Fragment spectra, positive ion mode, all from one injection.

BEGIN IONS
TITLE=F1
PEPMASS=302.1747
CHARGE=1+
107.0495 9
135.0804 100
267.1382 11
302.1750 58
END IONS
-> Composition C18H24NO3+; not identified further. Likely class: Benzene and substituted derivatives. Retention 5.9 min.
Peaks: 302.1750 = C18H24NO3+ (precursor) | 267.1382 = C18H19O2+ (H2O + NH3 lost) | 135.0804 = C9H11O+ | 107.0495 = C7H7O+

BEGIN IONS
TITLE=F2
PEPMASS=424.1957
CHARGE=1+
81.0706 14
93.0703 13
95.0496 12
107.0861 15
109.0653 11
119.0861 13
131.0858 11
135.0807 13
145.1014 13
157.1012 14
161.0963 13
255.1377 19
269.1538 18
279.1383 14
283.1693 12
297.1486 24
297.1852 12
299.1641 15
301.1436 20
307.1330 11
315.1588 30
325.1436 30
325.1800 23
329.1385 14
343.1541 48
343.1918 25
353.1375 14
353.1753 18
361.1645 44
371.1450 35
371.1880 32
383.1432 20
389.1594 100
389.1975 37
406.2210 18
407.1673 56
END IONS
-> Ion C21H30NO8+, likely [M+NH4]+ of C21H26O8; structure open. Retention 6.0 min.
Peaks: 389.1594 = C21H25O7+ (H2O + NH3 lost) | 361.1645 = C20H25O6+ (CH5NO2 lost) | 343.1541 = C20H23O5+ (CH7NO3 lost) | 329.1385 = C19H21O5+ (C2H9NO3 lost) | 325.1436 = C20H21O4+ (CH9NO4 lost) | 315.1588 = C19H23O4+ | 307.1330 = C20H19O3+ | 301.1436 = C18H21O4+ | 299.1641 = C19H23O3+ | 297.1852 = C20H25O2+ | 297.1486 = C19H21O3+ | 283.1693 = C19H23O2+ | 279.1383 = C19H19O2+ | 269.1538 = C18H21O2+ | 255.1377 = C17H19O2+ | 161.0963 = C11H13O+ | 157.1012 = C12H13+ | 145.1014 = C11H13+ | 135.0807 = C9H11O+ | 131.0858 = C10H11+ | 119.0861 = C9H11+ | 109.0653 = C7H9O+ | 107.0861 = C8H11+ | 95.0496 = C6H7O+ | 93.0703 = C7H9+ | 81.0706 = C6H9+

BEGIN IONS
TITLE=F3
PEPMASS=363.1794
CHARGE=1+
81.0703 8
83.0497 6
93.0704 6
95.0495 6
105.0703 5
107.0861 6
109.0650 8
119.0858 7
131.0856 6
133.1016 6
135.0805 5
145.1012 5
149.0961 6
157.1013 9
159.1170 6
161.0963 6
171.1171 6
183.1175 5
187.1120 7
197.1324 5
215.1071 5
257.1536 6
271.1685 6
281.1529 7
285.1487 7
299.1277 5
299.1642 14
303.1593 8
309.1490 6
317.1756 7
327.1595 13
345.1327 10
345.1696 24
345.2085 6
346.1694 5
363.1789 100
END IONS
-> Ion C20H27O6+, likely [M+H]+ of C20H26O6; structure open. Retention 6.0 min.
Peaks: 363.1789 = C20H27O6+ (precursor) | 345.1696 = C20H25O5+ (H2O lost) | 327.1595 = C20H23O4+ (2 H2O lost) | 317.1756 = C19H25O4+ (CH2O2 lost) | 309.1490 = C20H21O3+ (3 H2O lost) | 303.1593 = C18H23O4+ (C2H4O2 lost) | 299.1642 = C19H23O3+ (CH2O2 + H2O lost) | 299.1277 = C18H19O4+ (C2H8O2 lost) | 285.1487 = C18H21O3+ (C2H6O3 lost) | 257.1536 = C17H21O2+ | 215.1071 = C14H15O2+ | 197.1324 = C15H17+ | 187.1120 = C13H15O+ | 183.1175 = C14H15+ | 171.1171 = C13H15+ | 161.0963 = C11H13O+ | 159.1170 = C12H15+ | 157.1013 = C12H13+ | 149.0961 = C10H13O+ | 145.1012 = C11H13+ | 135.0805 = C9H11O+ | 133.1016 = C10H13+ | 131.0856 = C10H11+ | 119.0858 = C9H11+ | 109.0650 = C7H9O+ | 107.0861 = C8H11+ | 105.0703 = C8H9+ | 95.0495 = C6H7O+ | 93.0704 = C7H9+ | 83.0497 = C5H7O+ | 81.0703 = C6H9+

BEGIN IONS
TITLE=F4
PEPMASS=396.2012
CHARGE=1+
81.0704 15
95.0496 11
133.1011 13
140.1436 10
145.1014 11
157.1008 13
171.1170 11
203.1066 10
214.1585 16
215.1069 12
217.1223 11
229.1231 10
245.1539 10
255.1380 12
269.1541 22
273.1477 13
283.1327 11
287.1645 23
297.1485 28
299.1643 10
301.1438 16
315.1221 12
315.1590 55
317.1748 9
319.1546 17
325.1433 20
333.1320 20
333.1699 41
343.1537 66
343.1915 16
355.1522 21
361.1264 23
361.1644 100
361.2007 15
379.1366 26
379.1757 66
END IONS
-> Ion C20H30NO7+, likely [M+NH4]+ of C20H26O7; structure open. Retention 6.0 min.
Peaks: 379.1757 = C20H27O7+ (NH3 lost) | 361.1644 = C20H25O6+ (H2O + NH3 lost) | 343.1537 = C20H23O5+ (2 H2O + NH3 lost) | 333.1699 = C19H25O5+ (CH5NO2 lost) | 325.1433 = C20H21O4+ (H9NO3 lost) | 319.1546 = C18H23O5+ (C2H7NO2 lost) | 317.1748 = C19H25O4+ (CH5NO3 lost) | 315.1590 = C19H23O4+ (CH7NO3 lost) | 301.1438 = C18H21O4+ (C2H9NO3 lost) | 299.1643 = C19H23O3+ (CH7NO4 lost) | 297.1485 = C19H21O3+ (CH9NO4 lost) | 287.1645 = C18H23O3+ | 283.1327 = C18H19O3+ | 269.1541 = C18H21O2+ | 255.1380 = C17H19O2+ | 245.1539 = C16H21O2+ | 229.1231 = C15H17O2+ | 217.1223 = C14H17O2+ | 215.1069 = C14H15O2+ | 203.1066 = C13H15O2+ | 171.1170 = C13H15+ | 157.1008 = C12H13+ | 145.1014 = C11H13+ | 133.1011 = C10H13+ | 95.0496 = C6H7O+ | 81.0704 = C6H9+

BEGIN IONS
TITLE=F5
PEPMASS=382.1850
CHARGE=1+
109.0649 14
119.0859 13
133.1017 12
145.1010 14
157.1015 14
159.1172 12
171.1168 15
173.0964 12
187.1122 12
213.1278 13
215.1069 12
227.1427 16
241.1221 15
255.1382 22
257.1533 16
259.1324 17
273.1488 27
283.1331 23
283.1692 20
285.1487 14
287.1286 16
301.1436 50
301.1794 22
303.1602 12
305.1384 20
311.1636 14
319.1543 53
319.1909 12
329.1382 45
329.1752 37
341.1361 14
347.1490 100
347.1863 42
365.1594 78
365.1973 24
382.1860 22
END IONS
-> Ion C19H28NO7+, likely [M+NH4]+ of C19H24O7; structure open. Retention 6.0 min.
Peaks: 382.1860 = C19H28NO7+ (precursor) | 365.1594 = C19H25O7+ (NH3 lost) | 347.1490 = C19H23O6+ (H2O + NH3 lost) | 329.1382 = C19H21O5+ (2 H2O + NH3 lost) | 319.1543 = C18H23O5+ (CH5NO2 lost) | 305.1384 = C17H21O5+ (C2H7NO2 lost) | 303.1602 = C18H23O4+ (CH5NO3 lost) | 301.1436 = C18H21O4+ (CH7NO3 lost) | 287.1286 = C17H19O4+ (C2H9NO3 lost) | 285.1487 = C18H21O3+ (CH7NO4 lost) | 283.1331 = C18H19O3+ (CH9NO4 lost) | 273.1488 = C17H21O3+ | 257.1533 = C17H21O2+ | 255.1382 = C17H19O2+ | 241.1221 = C16H17O2+ | 227.1427 = C16H19O+ | 215.1069 = C14H15O2+ | 213.1278 = C15H17O+ | 187.1122 = C13H15O+ | 173.0964 = C12H13O+ | 171.1168 = C13H15+ | 159.1172 = C12H15+ | 157.1015 = C12H13+ | 145.1010 = C11H13+ | 133.1017 = C10H13+ | 119.0859 = C9H11+ | 109.0649 = C7H9O+

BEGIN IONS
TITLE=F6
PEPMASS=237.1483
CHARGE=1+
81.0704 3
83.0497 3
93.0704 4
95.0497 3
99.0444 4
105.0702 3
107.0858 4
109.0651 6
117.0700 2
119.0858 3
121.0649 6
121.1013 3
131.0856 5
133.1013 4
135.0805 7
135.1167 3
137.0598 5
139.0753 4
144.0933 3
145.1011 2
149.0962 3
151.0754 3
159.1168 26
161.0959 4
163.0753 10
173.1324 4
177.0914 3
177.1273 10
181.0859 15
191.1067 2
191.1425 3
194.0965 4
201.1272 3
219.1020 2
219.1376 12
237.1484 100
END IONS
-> Ion C14H21O3+, likely [M+H]+ of C14H20O3; structure open. Retention 6.0 min.
Peaks: 237.1484 = C14H21O3+ (precursor) | 219.1376 = C14H19O2+ (H2O lost) | 201.1272 = C14H17O+ (2 H2O lost) | 191.1425 = C13H19O+ (CH2O2 lost) | 191.1067 = C12H15O2+ (C2H6O lost) | 181.0859 = C10H13O3+ (C4H8 lost) | 177.1273 = C12H17O+ (C2H4O2 lost) | 177.0914 = C11H13O2+ (C3H8O lost) | 173.1324 = C13H17+ (CH2O2 + H2O lost) | 163.0753 = C10H11O2+ (C4H10O lost) | 161.0959 = C11H13O+ (C3H8O2 lost) | 159.1168 = C12H15+ (C2H6O3 lost) | 151.0754 = C9H11O2+ (C5H10O lost) | 149.0962 = C10H13O+ (C4H8O2 lost) | 145.1011 = C11H13+ (C3H8O3 lost) | 144.0933 = C11H12+• | 139.0753 = C8H11O2+ (C6H10O lost) | 137.0598 = C8H9O2+ | 135.1167 = C10H15+ | 135.0805 = C9H11O+ | 133.1013 = C10H13+ | 131.0856 = C10H11+ | 121.1013 = C9H13+ | 121.0649 = C8H9O+ | 119.0858 = C9H11+ | 117.0700 = C9H9+ | 109.0651 = C7H9O+ | 107.0858 = C8H11+ | 105.0702 = C8H9+ | 99.0444 = C5H7O2+ | 95.0497 = C6H7O+ | 93.0704 = C7H9+ | 83.0497 = C5H7O+ | 81.0704 = C6H9+

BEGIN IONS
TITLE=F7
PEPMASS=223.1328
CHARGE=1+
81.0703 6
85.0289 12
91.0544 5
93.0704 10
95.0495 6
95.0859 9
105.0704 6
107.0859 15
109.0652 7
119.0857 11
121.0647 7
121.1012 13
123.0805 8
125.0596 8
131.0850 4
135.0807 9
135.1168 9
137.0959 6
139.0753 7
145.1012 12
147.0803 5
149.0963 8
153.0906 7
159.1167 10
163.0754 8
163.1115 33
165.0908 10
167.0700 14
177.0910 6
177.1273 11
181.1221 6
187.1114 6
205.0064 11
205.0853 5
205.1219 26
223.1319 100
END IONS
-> Composition C13H19O3+; not identified further. Retention 6.0 min.
Peaks: 223.1319 = C13H19O3+ (precursor) | 205.1219 = C13H17O2+ (H2O lost) | 187.1114 = C13H15O+ (2 H2O lost) | 181.1221 = C11H17O2+ (C2H2O lost) | 177.1273 = C12H17O+ (CH2O2 lost) | 177.0910 = C11H13O2+ (C2H6O lost) | 167.0700 = C9H11O3+ (C4H8 lost) | 165.0908 = C10H13O2+ (C3H6O lost) | 163.1115 = C11H15O+ (C2H4O2 lost) | 163.0754 = C10H11O2+ (C3H8O lost) | 159.1167 = C12H15+ (CH2O2 + H2O lost) | 153.0906 = C9H13O2+ (C4H6O lost) | 149.0963 = C10H13O+ (C3H6O2 lost) | 147.0803 = C10H11O+ (C3H8O2 lost) | 145.1012 = C11H13+ (C2H6O3 lost) | 139.0753 = C8H11O2+ (C5H8O lost) | 137.0959 = C9H13O+ (C4H6O2 lost) | 135.1168 = C10H15+ (C3H4O3 lost) | 135.0807 = C9H11O+ (C4H8O2 lost) | 131.0850 = C10H11+ (C3H8O3 lost) | 125.0596 = C7H9O2+ (C6H10O lost) | 123.0805 = C8H11O+ | 121.1012 = C9H13+ | 121.0647 = C8H9O+ | 119.0857 = C9H11+ | 109.0652 = C7H9O+ | 107.0859 = C8H11+ | 105.0704 = C8H9+ | 95.0859 = C7H11+ | 95.0495 = C6H7O+ | 93.0704 = C7H9+ | 91.0544 = C7H7+ | 85.0289 = C4H5O2+ | 81.0703 = C6H9+

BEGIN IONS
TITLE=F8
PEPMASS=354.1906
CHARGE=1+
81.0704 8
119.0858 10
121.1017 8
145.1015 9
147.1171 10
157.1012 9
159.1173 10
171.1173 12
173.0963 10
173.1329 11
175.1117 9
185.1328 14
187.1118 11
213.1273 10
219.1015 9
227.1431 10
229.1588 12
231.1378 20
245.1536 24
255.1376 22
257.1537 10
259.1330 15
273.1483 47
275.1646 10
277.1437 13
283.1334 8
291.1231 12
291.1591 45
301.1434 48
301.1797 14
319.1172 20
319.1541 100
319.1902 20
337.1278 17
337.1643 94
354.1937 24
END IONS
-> Ion C18H28NO6+, likely [M+NH4]+ of C18H24O6; structure open. Retention 6.0 min.
Peaks: 354.1937 = C18H28NO6+ (precursor) | 337.1643 = C18H25O6+ (NH3 lost) | 319.1541 = C18H23O5+ (H2O + NH3 lost) | 301.1434 = C18H21O4+ (2 H2O + NH3 lost) | 291.1591 = C17H23O4+ (CH5NO2 lost) | 291.1231 = C16H19O5+ (C2H9NO lost) | 283.1334 = C18H19O3+ (H9NO3 lost) | 277.1437 = C16H21O4+ (C2H7NO2 lost) | 275.1646 = C17H23O3+ (CH5NO3 lost) | 273.1483 = C17H21O3+ (CH7NO3 lost) | 259.1330 = C16H19O3+ (C2H9NO3 lost) | 257.1537 = C17H21O2+ (CH7NO4 lost) | 255.1376 = C17H19O2+ (CH9NO4 lost) | 245.1536 = C16H21O2+ | 231.1378 = C15H19O2+ | 229.1588 = C16H21O+ | 227.1431 = C16H19O+ | 219.1015 = C13H15O3+ | 213.1273 = C15H17O+ | 187.1118 = C13H15O+ | 185.1328 = C14H17+ | 175.1117 = C12H15O+ | 173.1329 = C13H17+ | 173.0963 = C12H13O+ | 171.1173 = C13H15+ | 159.1173 = C12H15+ | 157.1012 = C12H13+ | 147.1171 = C11H15+ | 145.1015 = C11H13+ | 121.1017 = C9H13+ | 119.0858 = C9H11+ | 81.0704 = C6H9+

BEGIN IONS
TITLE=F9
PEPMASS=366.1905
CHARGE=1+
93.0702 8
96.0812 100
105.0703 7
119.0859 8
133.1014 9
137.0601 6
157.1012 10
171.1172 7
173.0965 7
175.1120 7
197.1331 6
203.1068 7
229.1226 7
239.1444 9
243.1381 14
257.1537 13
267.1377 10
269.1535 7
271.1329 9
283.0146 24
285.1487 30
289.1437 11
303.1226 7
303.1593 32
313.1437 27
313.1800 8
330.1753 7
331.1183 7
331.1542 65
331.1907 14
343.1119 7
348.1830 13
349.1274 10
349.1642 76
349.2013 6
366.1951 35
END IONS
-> Composition C19H28NO6+; not identified further. Retention 6.1 min.
Peaks: 366.1951 = C19H28NO6+ (precursor) | 331.1542 = C19H23O5+ (H2O + NH3 lost) | 313.1437 = C19H21O4+ (2 H2O + NH3 lost) | 303.1593 = C18H23O4+ (CH5NO2 lost) | 303.1226 = C17H19O5+ (C2H9NO lost) | 289.1437 = C17H21O4+ (C2H7NO2 lost) | 285.1487 = C18H21O3+ (CH7NO3 lost) | 271.1329 = C17H19O3+ (C2H9NO3 lost) | 269.1535 = C18H21O2+ (CH7NO4 lost) | 267.1377 = C18H19O2+ (CH9NO4 lost) | 257.1537 = C17H21O2+ | 243.1381 = C16H19O2+ | 239.1444 = C17H19O+ | 229.1226 = C15H17O2+ | 203.1068 = C13H15O2+ | 197.1331 = C15H17+ | 175.1120 = C12H15O+ | 173.0965 = C12H13O+ | 171.1172 = C13H15+ | 157.1012 = C12H13+ | 137.0601 = C8H9O2+ | 133.1014 = C10H13+ | 119.0859 = C9H11+ | 105.0703 = C8H9+ | 93.0702 = C7H9+

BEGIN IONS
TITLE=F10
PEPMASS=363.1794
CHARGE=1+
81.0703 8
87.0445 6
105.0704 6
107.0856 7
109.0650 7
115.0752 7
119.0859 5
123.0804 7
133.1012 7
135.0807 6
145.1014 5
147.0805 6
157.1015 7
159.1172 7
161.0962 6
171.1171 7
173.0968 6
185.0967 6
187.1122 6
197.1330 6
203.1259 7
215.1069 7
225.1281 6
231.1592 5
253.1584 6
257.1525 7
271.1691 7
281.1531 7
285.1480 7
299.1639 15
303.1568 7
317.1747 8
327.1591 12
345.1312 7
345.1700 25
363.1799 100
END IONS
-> Composition C20H27O6+; not identified further. Retention 6.1 min.
Peaks: 363.1799 = C20H27O6+ (precursor) | 345.1700 = C20H25O5+ (H2O lost) | 327.1591 = C20H23O4+ (2 H2O lost) | 317.1747 = C19H25O4+ (CH2O2 lost) | 299.1639 = C19H23O3+ (CH2O2 + H2O lost) | 271.1691 = C18H23O2+ (C2H4O4 lost) | 253.1584 = C18H21O+ | 231.1592 = C12H23O4+ | 225.1281 = C16H17O+ | 215.1069 = C14H15O2+ | 197.1330 = C15H17+ | 187.1122 = C13H15O+ | 185.0967 = C13H13O+ | 173.0968 = C12H13O+ | 171.1171 = C13H15+ | 161.0962 = C11H13O+ | 159.1172 = C12H15+ | 157.1015 = C12H13+ | 147.0805 = C10H11O+ | 145.1014 = C11H13+ | 135.0807 = C9H11O+ | 133.1012 = C10H13+ | 123.0804 = C8H11O+ | 119.0859 = C9H11+ | 115.0752 = C6H11O2+ | 109.0650 = C7H9O+ | 107.0856 = C8H11+ | 105.0704 = C8H9+ | 87.0445 = C4H7O2+ | 81.0703 = C6H9+

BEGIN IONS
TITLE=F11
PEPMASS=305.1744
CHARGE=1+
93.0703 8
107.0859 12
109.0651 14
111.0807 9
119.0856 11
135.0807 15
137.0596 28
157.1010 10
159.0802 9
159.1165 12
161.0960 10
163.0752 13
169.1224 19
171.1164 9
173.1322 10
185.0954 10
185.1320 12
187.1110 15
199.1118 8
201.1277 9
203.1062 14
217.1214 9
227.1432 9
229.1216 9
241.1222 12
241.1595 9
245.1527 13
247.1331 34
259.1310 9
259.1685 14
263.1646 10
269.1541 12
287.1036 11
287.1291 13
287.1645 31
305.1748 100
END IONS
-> Composition C18H25O4+; not identified further. Retention 6.1 min.
Peaks: 305.1748 = C18H25O4+ (precursor) | 287.1645 = C18H23O3+ (H2O lost) | 269.1541 = C18H21O2+ (2 H2O lost) | 263.1646 = C16H23O3+ (C2H2O lost) | 247.1331 = C15H19O3+ (C3H6O lost) | 241.1595 = C17H21O+ (CH2O2 + H2O lost) | 241.1222 = C16H17O2+ (C2H8O2 lost) | 227.1432 = C16H19O+ (C2H6O3 lost) | 203.1062 = C13H15O2+ | 201.1277 = C14H17O+ | 199.1118 = C14H15O+ | 185.1320 = C14H17+ | 173.1322 = C13H17+ | 171.1164 = C13H15+ | 169.1224 = C10H17O2+ | 163.0752 = C10H11O2+ | 161.0960 = C11H13O+ | 159.1165 = C12H15+ | 159.0802 = C11H11O+ | 157.1010 = C12H13+ | 137.0596 = C8H9O2+ | 135.0807 = C9H11O+ | 119.0856 = C9H11+ | 111.0807 = C7H11O+ | 109.0651 = C7H9O+ | 107.0859 = C8H11+ | 93.0703 = C7H9+

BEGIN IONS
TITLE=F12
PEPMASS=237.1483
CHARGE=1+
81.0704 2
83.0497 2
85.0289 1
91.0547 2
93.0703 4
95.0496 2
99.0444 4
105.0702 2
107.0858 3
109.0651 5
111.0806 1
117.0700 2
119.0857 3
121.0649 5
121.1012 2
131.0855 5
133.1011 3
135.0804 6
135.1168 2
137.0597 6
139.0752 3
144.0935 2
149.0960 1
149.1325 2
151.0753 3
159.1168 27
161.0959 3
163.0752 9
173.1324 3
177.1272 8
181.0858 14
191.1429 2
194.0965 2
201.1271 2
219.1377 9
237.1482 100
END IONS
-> Ion C14H21O3+, likely [M+H]+ of C14H20O3; structure open. Retention 6.1 min.
Peaks: 237.1482 = C14H21O3+ (precursor) | 219.1377 = C14H19O2+ (H2O lost) | 201.1271 = C14H17O+ (2 H2O lost) | 191.1429 = C13H19O+ (CH2O2 lost) | 181.0858 = C10H13O3+ (C4H8 lost) | 177.1272 = C12H17O+ (C2H4O2 lost) | 173.1324 = C13H17+ (CH2O2 + H2O lost) | 163.0752 = C10H11O2+ (C4H10O lost) | 161.0959 = C11H13O+ (C3H8O2 lost) | 159.1168 = C12H15+ (C2H6O3 lost) | 151.0753 = C9H11O2+ (C5H10O lost) | 149.1325 = C11H17+ (C3H4O3 lost) | 149.0960 = C10H13O+ (C4H8O2 lost) | 139.0752 = C8H11O2+ (C6H10O lost) | 137.0597 = C8H9O2+ | 135.1168 = C10H15+ | 135.0804 = C9H11O+ | 133.1011 = C10H13+ | 131.0855 = C10H11+ | 121.1012 = C9H13+ | 121.0649 = C8H9O+ | 119.0857 = C9H11+ | 117.0700 = C9H9+ | 111.0806 = C7H11O+ | 109.0651 = C7H9O+ | 107.0858 = C8H11+ | 105.0702 = C8H9+ | 99.0444 = C5H7O2+ | 95.0496 = C6H7O+ | 93.0703 = C7H9+ | 91.0547 = C7H7+ | 85.0289 = C4H5O2+ | 83.0497 = C5H7O+ | 81.0704 = C6H9+

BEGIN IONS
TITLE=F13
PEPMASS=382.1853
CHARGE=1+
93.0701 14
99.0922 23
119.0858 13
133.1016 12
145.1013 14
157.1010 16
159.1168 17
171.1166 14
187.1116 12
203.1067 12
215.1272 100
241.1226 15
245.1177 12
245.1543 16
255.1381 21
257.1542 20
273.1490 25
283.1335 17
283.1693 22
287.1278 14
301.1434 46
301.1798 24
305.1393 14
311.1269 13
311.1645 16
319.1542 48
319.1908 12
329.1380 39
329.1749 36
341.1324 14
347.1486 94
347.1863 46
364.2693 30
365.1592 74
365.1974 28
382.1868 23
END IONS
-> Ion C19H28NO7+, likely [M+NH4]+ of C19H24O7; structure open. Retention 6.1 min.
Peaks: 382.1868 = C19H28NO7+ (precursor) | 365.1592 = C19H25O7+ (NH3 lost) | 319.1542 = C18H23O5+ (CH5NO2 lost) | 305.1393 = C17H21O5+ (C2H7NO2 lost) | 301.1434 = C18H21O4+ (CH7NO3 lost) | 287.1278 = C17H19O4+ (C2H9NO3 lost) | 283.1335 = C18H19O3+ (CH9NO4 lost) | 273.1490 = C17H21O3+ | 257.1542 = C17H21O2+ | 255.1381 = C17H19O2+ | 245.1543 = C16H21O2+ | 245.1177 = C15H17O3+ | 241.1226 = C16H17O2+ | 215.1272 = C11H19O4+ | 203.1067 = C13H15O2+ | 187.1116 = C13H15O+ | 171.1166 = C13H15+ | 159.1168 = C12H15+ | 157.1010 = C12H13+ | 145.1013 = C11H13+ | 133.1016 = C10H13+ | 119.0858 = C9H11+ | 93.0701 = C7H9+

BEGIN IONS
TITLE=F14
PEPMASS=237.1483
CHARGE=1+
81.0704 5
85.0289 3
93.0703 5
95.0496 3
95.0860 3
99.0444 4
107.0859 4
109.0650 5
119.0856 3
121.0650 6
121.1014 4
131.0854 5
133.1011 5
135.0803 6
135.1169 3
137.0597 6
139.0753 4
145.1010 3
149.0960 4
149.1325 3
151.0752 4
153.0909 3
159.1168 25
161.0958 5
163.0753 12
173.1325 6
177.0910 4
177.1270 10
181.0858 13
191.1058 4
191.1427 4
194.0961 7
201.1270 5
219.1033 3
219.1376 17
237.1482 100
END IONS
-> Ion C14H21O3+, likely [M+H]+ of C14H20O3; structure open. Retention 6.2 min.
Peaks: 237.1482 = C14H21O3+ (precursor) | 219.1376 = C14H19O2+ (H2O lost) | 201.1270 = C14H17O+ (2 H2O lost) | 191.1427 = C13H19O+ (CH2O2 lost) | 181.0858 = C10H13O3+ (C4H8 lost) | 177.1270 = C12H17O+ (C2H4O2 lost) | 177.0910 = C11H13O2+ (C3H8O lost) | 173.1325 = C13H17+ (CH2O2 + H2O lost) | 163.0753 = C10H11O2+ (C4H10O lost) | 161.0958 = C11H13O+ (C3H8O2 lost) | 159.1168 = C12H15+ (C2H6O3 lost) | 153.0909 = C9H13O2+ (C5H8O lost) | 151.0752 = C9H11O2+ (C5H10O lost) | 149.1325 = C11H17+ (C3H4O3 lost) | 149.0960 = C10H13O+ (C4H8O2 lost) | 145.1010 = C11H13+ (C3H8O3 lost) | 139.0753 = C8H11O2+ (C6H10O lost) | 137.0597 = C8H9O2+ | 135.1169 = C10H15+ | 135.0803 = C9H11O+ | 133.1011 = C10H13+ | 131.0854 = C10H11+ | 121.1014 = C9H13+ | 121.0650 = C8H9O+ | 119.0856 = C9H11+ | 109.0650 = C7H9O+ | 107.0859 = C8H11+ | 99.0444 = C5H7O2+ | 95.0860 = C7H11+ | 95.0496 = C6H7O+ | 93.0703 = C7H9+ | 85.0289 = C4H5O2+ | 81.0704 = C6H9+

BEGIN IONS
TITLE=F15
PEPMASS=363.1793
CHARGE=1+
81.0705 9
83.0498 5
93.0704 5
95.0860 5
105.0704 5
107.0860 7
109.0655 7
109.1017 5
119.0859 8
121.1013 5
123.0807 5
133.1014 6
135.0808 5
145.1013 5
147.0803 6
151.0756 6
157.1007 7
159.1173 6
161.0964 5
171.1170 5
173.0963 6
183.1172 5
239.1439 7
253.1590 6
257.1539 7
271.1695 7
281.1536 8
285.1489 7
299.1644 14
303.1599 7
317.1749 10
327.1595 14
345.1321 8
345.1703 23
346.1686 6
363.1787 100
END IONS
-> Unassigned. Retention 6.2 min.

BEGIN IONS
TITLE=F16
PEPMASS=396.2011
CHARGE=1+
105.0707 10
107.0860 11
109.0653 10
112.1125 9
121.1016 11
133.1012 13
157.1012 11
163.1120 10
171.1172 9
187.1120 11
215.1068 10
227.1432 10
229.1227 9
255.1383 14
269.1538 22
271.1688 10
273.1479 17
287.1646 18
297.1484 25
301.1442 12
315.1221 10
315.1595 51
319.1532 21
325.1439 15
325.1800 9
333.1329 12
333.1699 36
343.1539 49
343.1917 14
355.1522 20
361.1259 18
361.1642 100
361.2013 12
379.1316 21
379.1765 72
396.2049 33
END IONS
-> Ion C20H30NO7+, likely [M+NH4]+ of C20H26O7; structure open. Retention 6.2 min.
Peaks: 396.2049 = C20H30NO7+ (precursor) | 379.1765 = C20H27O7+ (NH3 lost) | 361.1642 = C20H25O6+ (H2O + NH3 lost) | 343.1539 = C20H23O5+ (2 H2O + NH3 lost) | 333.1699 = C19H25O5+ (CH5NO2 lost) | 325.1439 = C20H21O4+ (H9NO3 lost) | 315.1595 = C19H23O4+ (CH7NO3 lost) | 301.1442 = C18H21O4+ (C2H9NO3 lost) | 297.1484 = C19H21O3+ (CH9NO4 lost) | 287.1646 = C18H23O3+ | 269.1538 = C18H21O2+ | 255.1383 = C17H19O2+ | 229.1227 = C15H17O2+ | 227.1432 = C16H19O+ | 215.1068 = C14H15O2+ | 187.1120 = C13H15O+ | 171.1172 = C13H15+ | 163.1120 = C11H15O+ | 157.1012 = C12H13+ | 133.1012 = C10H13+ | 121.1016 = C9H13+ | 109.0653 = C7H9O+ | 107.0860 = C8H11+ | 105.0707 = C8H9+

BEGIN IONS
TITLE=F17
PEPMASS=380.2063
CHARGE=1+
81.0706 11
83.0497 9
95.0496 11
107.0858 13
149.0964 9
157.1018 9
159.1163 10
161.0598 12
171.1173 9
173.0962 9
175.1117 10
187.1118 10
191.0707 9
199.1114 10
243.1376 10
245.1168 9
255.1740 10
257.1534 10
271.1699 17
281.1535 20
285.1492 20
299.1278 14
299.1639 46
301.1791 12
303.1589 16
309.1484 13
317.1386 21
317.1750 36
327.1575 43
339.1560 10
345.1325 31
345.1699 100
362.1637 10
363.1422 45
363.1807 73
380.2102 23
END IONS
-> Ion C20H30NO6+, likely [M+NH4]+ of C20H26O6; structure open. Retention 6.3 min.
Peaks: 380.2102 = C20H30NO6+ (precursor) | 363.1807 = C20H27O6+ (NH3 lost) | 345.1699 = C20H25O5+ (H2O + NH3 lost) | 317.1750 = C19H25O4+ (CH5NO2 lost) | 317.1386 = C18H21O5+ (C2H9NO lost) | 309.1484 = C20H21O3+ (H9NO3 lost) | 303.1589 = C18H23O4+ (C2H7NO2 lost) | 299.1639 = C19H23O3+ (CH7NO3 lost) | 299.1278 = C18H19O4+ (C2H11NO2 lost) | 285.1492 = C18H21O3+ (C2H9NO3 lost) | 281.1535 = C19H21O2+ (CH9NO4 lost) | 271.1699 = C18H23O2+ | 257.1534 = C17H21O2+ | 255.1740 = C18H23O+ | 245.1168 = C15H17O3+ | 243.1376 = C16H19O2+ | 199.1114 = C14H15O+ | 191.0707 = C11H11O3+ | 187.1118 = C13H15O+ | 175.1117 = C12H15O+ | 173.0962 = C12H13O+ | 171.1173 = C13H15+ | 161.0598 = C10H9O2+ | 159.1163 = C12H15+ | 157.1018 = C12H13+ | 149.0964 = C10H13O+ | 107.0858 = C8H11+ | 95.0496 = C6H7O+ | 83.0497 = C5H7O+ | 81.0706 = C6H9+

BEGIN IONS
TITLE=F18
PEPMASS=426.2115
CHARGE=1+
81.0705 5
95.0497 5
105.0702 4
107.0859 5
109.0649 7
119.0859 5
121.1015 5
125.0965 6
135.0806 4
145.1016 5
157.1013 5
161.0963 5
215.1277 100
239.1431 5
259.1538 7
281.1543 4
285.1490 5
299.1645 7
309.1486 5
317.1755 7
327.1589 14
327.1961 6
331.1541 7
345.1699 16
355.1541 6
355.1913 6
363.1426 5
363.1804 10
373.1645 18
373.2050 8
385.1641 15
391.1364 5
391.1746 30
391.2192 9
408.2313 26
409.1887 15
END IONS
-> Ion C21H32NO8+, likely [M+NH4]+ of C21H28O8; structure open. Retention 6.3 min.
Peaks: 373.1645 = C21H25O6+ (2 H2O + NH3 lost) | 363.1804 = C20H27O6+ (CH5NO2 lost) | 355.1541 = C21H23O5+ (H9NO3 lost) | 345.1699 = C20H25O5+ (CH7NO3 lost) | 331.1541 = C19H23O5+ (C2H9NO3 lost) | 327.1589 = C20H23O4+ (CH9NO4 lost) | 317.1755 = C19H25O4+ | 309.1486 = C20H21O3+ | 299.1645 = C19H23O3+ | 285.1490 = C18H21O3+ | 281.1543 = C19H21O2+ | 259.1538 = C13H23O5+ | 215.1277 = C11H19O4+ | 161.0963 = C11H13O+ | 157.1013 = C12H13+ | 145.1016 = C11H13+ | 135.0806 = C9H11O+ | 125.0965 = C8H13O+ | 121.1015 = C9H13+ | 119.0859 = C9H11+ | 109.0649 = C7H9O+ | 107.0859 = C8H11+ | 105.0702 = C8H9+ | 95.0497 = C6H7O+ | 81.0705 = C6H9+

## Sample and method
Source given for the study: environmental samples
Instrument: Q Exactive
Preparation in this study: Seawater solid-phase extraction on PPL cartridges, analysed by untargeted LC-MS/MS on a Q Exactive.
Extract: PPL solid-phase extraction
Material: coastal sea water DOM
Data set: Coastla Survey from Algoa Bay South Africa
